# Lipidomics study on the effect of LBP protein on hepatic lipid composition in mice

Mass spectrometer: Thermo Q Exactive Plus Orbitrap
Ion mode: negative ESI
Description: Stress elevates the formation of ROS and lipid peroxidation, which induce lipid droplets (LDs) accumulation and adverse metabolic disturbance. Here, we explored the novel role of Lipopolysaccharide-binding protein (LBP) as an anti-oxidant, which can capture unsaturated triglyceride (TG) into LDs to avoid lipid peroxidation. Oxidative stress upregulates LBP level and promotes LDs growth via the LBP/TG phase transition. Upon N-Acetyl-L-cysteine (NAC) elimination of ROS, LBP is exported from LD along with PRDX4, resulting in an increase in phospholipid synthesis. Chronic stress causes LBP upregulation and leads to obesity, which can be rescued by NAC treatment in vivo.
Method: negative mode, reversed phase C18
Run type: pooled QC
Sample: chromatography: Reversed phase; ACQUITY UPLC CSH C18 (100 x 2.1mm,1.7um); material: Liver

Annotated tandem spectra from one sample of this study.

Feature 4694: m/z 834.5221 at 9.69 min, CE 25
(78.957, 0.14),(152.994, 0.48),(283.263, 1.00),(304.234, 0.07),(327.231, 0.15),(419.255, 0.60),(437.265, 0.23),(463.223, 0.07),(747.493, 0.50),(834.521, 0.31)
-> Head-group and chain ions give phosphatidylserine: PS 18:0_22:6, C46H78NO10P, [M-H]-.
Assigned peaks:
  834.521 precursor
  747.493 C43H72O8P- (loss of C3H5NO2)
  463.223 C25H36O6P-
  327.231 C22H31O2-
  283.263 C18H35O2-
  152.994 C3H6O5P-

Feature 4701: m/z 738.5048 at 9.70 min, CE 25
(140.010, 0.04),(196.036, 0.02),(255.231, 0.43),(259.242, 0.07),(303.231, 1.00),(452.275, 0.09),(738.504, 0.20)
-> Lipid: PE 16:0_20:4 (C41H74NO8P, [M-H]-).
Assigned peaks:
  738.504 precursor
  452.275 C21H43NO7P-
  303.231 C20H31O2-
  259.242 C19H31-
  255.231 C16H31O2-

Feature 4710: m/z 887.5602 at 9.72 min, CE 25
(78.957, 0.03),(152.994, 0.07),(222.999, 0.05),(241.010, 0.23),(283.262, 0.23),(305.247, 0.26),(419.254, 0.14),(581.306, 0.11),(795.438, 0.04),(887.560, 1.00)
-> [M-H]- of PI 18:0_20:3, C47H85O13P (rule-based lipid annotation).
Assigned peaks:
  887.560 precursor
  581.306 C27H50O11P-
  419.254 C21H40O6P-
  305.247 C20H33O2-
  283.262 C18H35O2-
  241.010 C6H10O8P-
  222.999 C6H8O7P-
  152.994 C3H6O5P-

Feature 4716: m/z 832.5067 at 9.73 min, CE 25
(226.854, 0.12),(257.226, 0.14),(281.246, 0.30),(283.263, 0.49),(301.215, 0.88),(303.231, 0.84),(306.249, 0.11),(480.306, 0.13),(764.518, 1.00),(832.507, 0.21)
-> Lipid PE 38:5 (C43H76NO8P, [M-H+HCOONa]-); chains and positions are not fixed. Another ion of the same compound would help confirm this.
Assigned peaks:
  832.507 precursor
  764.518 C43H75NO8P- (loss of CHNaO2)
  303.231 C20H31O2-
  301.215 C20H29O2-
  283.263 C18H35O2-
  281.246 C18H33O2-
  257.226 C19H29-

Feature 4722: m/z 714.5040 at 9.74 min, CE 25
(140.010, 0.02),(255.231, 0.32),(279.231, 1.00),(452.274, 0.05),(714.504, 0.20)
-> Fragments are those of a phosphatidylethanolamine. Mass fits PE 16:0_18:2, C39H74NO8P, as [M-H]-.
Assigned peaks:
  714.504 precursor
  452.274 C21H43NO7P-
  279.231 C18H31O2-
  255.231 C16H31O2-

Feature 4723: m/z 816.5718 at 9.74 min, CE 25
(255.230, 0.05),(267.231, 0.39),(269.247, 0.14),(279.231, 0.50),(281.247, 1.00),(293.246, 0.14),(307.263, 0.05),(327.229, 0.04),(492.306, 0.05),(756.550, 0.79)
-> [M+HCOO]- of PC 35:2, C43H82NO8P (rule-based lipid annotation). Only the total of carbons and double bonds is known.
Assigned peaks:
  756.550 C42H79NO8P- (loss of C2H4O2)
  492.306 C24H47NO7P-
  307.263 C20H35O2-
  293.246 C19H33O2-
  281.247 C18H33O2-
  279.231 C18H31O2-
  269.247 C17H33O2-
  267.231 C17H31O2-
  255.230 C16H31O2-

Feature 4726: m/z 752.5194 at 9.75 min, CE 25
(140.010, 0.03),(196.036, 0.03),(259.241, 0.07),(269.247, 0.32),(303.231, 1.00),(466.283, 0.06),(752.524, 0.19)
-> Lipid: PE 17:0_20:4 (C42H76NO8P, [M-H]-). Double-bond positions are not determined.
Assigned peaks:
  752.524 precursor
  303.231 C20H31O2-
  269.247 C17H33O2-
  259.241 C19H31-

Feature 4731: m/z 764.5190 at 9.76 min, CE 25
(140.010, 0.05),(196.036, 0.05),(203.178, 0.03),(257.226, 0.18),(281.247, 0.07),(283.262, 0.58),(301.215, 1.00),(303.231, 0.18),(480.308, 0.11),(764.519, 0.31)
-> Level 3: PE 18:0_20:5 | C43H76NO8P | [M-H]-. Co-elutes with 4716, which gives this ion as a fragment: possibly formed in the source.
Assigned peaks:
  764.519 precursor
  303.231 C20H31O2-
  301.215 C20H29O2-
  283.262 C18H35O2-
  281.247 C18H33O2-
  257.226 C19H29-
  196.036 C5H11NO5P-
  140.010 C2H7NO4P-

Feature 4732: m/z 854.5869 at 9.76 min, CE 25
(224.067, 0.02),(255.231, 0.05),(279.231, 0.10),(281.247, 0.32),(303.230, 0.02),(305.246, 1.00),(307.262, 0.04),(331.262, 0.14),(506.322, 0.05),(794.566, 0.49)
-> [M+HCOO]- of PC 18:1_20:3, C46H84NO8P (rule-based lipid annotation).
Assigned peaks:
  794.566 C45H81NO8P- (loss of C2H4O2)
  506.322 C25H49NO7P-
  331.262 C22H35O2-
  305.246 C20H33O2-
  281.247 C18H33O2-
  279.231 C18H31O2-
  255.231 C16H31O2-

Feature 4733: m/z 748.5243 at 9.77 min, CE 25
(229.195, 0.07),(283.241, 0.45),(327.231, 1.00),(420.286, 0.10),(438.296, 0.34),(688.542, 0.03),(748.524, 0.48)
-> Likely formula C43H76NO7P ([M-H]-, ion C43H75NO7P-).
Assigned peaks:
  748.524 precursor
  438.296 C21H45NO6P-
  420.286 C21H43NO5P-
  327.231 C22H31O2-
  283.241 C21H31-
  229.195 C17H25-

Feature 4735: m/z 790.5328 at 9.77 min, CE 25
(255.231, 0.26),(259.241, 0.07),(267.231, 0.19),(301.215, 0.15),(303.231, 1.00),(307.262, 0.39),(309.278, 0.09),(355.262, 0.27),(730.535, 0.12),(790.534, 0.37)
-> phosphatidylethanolamine; PE 40:6; C45H78NO8P; [M-H]-.
Assigned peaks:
  790.534 precursor
  355.262 C24H35O2-
  309.278 C20H37O2-
  307.262 C20H35O2-
  303.231 C20H31O2-
  301.215 C20H29O2-
  267.231 C17H31O2-
  259.241 C19H31-
  255.231 C16H31O2-

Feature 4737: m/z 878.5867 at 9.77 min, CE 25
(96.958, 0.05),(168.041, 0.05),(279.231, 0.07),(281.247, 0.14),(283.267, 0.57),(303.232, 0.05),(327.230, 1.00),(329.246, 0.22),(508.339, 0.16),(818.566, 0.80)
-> PC 18:1_22:5, C48H84NO8P, [M+HCOO]-; phosphatidylcholine by its class-specific fragments.
Assigned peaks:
  818.566 C47H81NO8P- (loss of C2H4O2)
  508.339 C32H46NO4-
  329.246 C22H33O2-
  327.230 C22H31O2-
  281.247 C18H33O2-
  279.231 C18H31O2-
  168.041 C4H11NO4P-

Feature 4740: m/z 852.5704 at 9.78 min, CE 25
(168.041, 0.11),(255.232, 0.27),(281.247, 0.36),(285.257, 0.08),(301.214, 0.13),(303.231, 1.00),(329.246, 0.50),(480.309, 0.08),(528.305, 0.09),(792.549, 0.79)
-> [M+HCOO]- of PC 38:5, C46H82NO8P (rule-based lipid annotation).
Assigned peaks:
  792.549 C45H79NO8P- (loss of C2H4O2)
  528.305 C27H47NO7P-
  329.246 C22H33O2-
  303.231 C20H31O2-
  301.214 C20H29O2-
  285.257 C21H33-
  281.247 C18H33O2-
  168.041 C4H11NO4P-

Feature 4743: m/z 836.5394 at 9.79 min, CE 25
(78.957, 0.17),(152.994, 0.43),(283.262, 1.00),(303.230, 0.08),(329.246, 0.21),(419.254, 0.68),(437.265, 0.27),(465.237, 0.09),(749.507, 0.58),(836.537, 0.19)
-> PS 18:0_22:5, C46H80NO10P, [M-H]-; phosphatidylserine by its class-specific fragments. Double-bond positions are not determined.
Assigned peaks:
  836.537 precursor
  749.507 C43H74O8P- (loss of C3H5NO2)
  465.237 C25H38O6P-
  437.265 C28H37O4-
  419.254 C21H40O6P-
  329.246 C22H33O2-
  303.230 C20H31O2-
  283.262 C18H35O2-
  152.994 C3H6O5P-

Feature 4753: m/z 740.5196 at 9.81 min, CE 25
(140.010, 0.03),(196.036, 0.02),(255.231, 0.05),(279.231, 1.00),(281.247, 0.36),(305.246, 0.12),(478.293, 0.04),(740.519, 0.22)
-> Head-group and chain ions give phosphatidylethanolamine: PE 18:1_18:2, C41H76NO8P, [M-H]-.
Assigned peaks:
  740.519 precursor
  305.246 C20H33O2-
  281.247 C18H33O2-
  279.231 C18H31O2-
  255.231 C16H31O2-

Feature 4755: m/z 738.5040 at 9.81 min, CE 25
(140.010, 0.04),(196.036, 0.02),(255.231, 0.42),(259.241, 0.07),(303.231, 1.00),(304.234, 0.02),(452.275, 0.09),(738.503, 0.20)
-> phosphatidylethanolamine; PE 16:0_20:4; C41H74NO8P; [M-H]-. Chain lengths come from the fragments; sn-positions and double-bond positions are open.
Assigned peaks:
  738.503 precursor
  452.275 C21H43NO7P-
  303.231 C20H31O2-
  259.241 C19H31-
  255.231 C16H31O2-

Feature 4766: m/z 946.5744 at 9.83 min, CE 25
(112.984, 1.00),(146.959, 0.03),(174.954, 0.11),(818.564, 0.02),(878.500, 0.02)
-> Ion formula C50H86NNaO12P-; adduct and structure open. Another ion of the same compound would help confirm this.
Assigned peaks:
  112.984 C2H2NaO4-

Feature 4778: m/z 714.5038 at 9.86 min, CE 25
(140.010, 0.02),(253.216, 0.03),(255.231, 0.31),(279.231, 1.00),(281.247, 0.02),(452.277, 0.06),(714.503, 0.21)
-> Level 3: PE 16:0_18:2 | C39H74NO8P | [M-H]-.
Assigned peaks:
  714.503 precursor
  279.231 C18H31O2-
  255.231 C16H31O2-

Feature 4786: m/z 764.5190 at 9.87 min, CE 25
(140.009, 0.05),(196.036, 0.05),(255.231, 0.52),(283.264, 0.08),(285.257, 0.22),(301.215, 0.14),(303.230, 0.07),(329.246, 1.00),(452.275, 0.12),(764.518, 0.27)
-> phosphatidylethanolamine; PE 16:0_22:5; C43H76NO8P; [M-H]-. Double-bond positions are not determined.
Assigned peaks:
  764.518 precursor
  452.275 C21H43NO7P-
  329.246 C22H33O2-
  303.230 C20H31O2-
  301.215 C20H29O2-
  285.257 C21H33-
  255.231 C16H31O2-
  196.036 C5H11NO5P-

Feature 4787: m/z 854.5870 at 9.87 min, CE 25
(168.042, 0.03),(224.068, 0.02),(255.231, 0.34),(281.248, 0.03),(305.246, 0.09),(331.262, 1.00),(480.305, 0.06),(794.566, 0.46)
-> PC 16:0_22:4, C46H84NO8P, [M+HCOO]-; phosphatidylcholine by its class-specific fragments.
Assigned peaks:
  794.566 C45H81NO8P- (loss of C2H4O2)
  480.305 C23H47NO7P-
  331.262 C22H35O2-
  305.246 C20H33O2-
  255.231 C16H31O2-

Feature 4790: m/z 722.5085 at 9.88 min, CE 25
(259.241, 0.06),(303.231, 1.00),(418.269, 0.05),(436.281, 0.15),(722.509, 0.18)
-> Likely formula C41H74NO7P ([M-H]-, ion C41H73NO7P-).
Assigned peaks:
  722.509 precursor
  436.281 C21H43NO6P-
  418.269 C21H41NO5P-
  303.231 C20H31O2-
  259.241 C19H31-

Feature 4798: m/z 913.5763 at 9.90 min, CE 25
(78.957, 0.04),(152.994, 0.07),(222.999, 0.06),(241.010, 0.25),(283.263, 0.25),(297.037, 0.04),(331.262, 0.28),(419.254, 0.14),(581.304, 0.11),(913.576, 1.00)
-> PI 18:0_22:4, C49H87O13P, [M-H]-; phosphatidylinositol by its class-specific fragments.
Assigned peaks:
  913.576 precursor
  581.304 C27H50O11P-
  419.254 C21H40O6P-
  331.262 C22H35O2-
  297.037 C9H14O9P-
  283.263 C18H35O2-
  241.010 C6H10O8P-
  222.999 C6H8O7P-
  152.994 C3H6O5P-

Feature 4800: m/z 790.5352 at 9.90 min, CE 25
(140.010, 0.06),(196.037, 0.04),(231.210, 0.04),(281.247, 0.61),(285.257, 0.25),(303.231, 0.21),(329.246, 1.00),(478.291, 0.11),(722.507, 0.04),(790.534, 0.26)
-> PE 18:1_22:5, C45H78NO8P, [M-H]-; phosphatidylethanolamine by its class-specific fragments.
Assigned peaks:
  790.534 precursor
  722.507 C41H73NO7P- (loss of C4H4O)
  478.291 C23H45NO7P-
  329.246 C22H33O2-
  303.231 C20H31O2-
  285.257 C21H33-
  281.247 C18H33O2-
  231.210 C17H27-
  196.037 C5H11NO5P-
  140.010 C2H7NO4P-

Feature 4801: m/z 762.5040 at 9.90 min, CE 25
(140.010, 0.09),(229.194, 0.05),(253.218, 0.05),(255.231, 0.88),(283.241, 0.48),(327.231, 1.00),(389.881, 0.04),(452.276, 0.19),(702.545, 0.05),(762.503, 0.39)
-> Head-group and chain ions give phosphatidylethanolamine: PE 16:0_22:6, C43H74NO8P, [M-H]-.
Assigned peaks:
  762.503 precursor
  452.276 C28H38NO4-
  327.231 C22H31O2-
  283.241 C21H31-
  255.231 C16H31O2-
  229.194 C17H25-
  140.010 C2H7NO4P-

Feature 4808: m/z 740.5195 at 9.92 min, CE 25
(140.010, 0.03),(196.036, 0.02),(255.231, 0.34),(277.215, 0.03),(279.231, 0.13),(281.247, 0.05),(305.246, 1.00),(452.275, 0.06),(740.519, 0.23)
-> Level 3: PE 16:0_20:3 | C41H76NO8P | [M-H]-.
Assigned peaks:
  740.519 precursor
  452.275 C21H43NO7P-
  305.246 C20H33O2-
  281.247 C18H33O2-
  279.231 C18H31O2-
  255.231 C16H31O2-

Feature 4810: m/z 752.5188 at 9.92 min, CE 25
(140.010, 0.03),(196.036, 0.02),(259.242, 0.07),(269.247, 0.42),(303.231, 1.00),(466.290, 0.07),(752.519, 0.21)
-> Head-group and chain ions give phosphatidylethanolamine: PE 17:0_20:4, C42H76NO8P, [M-H]-.
Assigned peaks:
  752.519 precursor
  466.290 C22H45NO7P-
  303.231 C20H31O2-
  269.247 C17H33O2-
  259.242 C19H31-

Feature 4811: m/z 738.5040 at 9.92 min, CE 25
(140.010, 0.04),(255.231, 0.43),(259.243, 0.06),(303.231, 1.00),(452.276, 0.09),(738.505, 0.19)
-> Head-group and chain ions give phosphatidylethanolamine: PE 16:0_20:4, C41H74NO8P, [M-H]-. Double-bond positions are not determined.
Assigned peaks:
  738.505 precursor
  452.276 C21H43NO7P-
  303.231 C20H31O2-
  255.231 C16H31O2-

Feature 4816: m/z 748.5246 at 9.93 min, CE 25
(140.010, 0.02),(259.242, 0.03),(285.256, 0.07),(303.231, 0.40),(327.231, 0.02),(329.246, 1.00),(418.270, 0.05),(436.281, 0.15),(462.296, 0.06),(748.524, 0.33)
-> Ion formula C43H75NO7P-; adduct and structure open.
Assigned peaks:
  748.524 precursor
  462.296 C23H45NO6P-
  436.281 C21H43NO6P-
  418.270 C21H41NO5P-
  329.246 C22H33O2-
  303.231 C20H31O2-
  285.256 C21H33-

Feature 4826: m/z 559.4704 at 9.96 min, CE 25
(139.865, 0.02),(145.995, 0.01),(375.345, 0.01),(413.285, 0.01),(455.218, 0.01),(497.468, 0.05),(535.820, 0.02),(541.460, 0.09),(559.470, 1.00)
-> Ion formula C36H63O4-; adduct and structure open.
Assigned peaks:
  559.470 precursor
  541.460 C36H61O3- (loss of H2O)
  497.468 C35H61O- (loss of CH2O3)
  375.345 C22H47O4-

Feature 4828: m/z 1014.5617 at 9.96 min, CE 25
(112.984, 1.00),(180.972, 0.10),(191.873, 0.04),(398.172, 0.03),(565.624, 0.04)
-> No annotation.
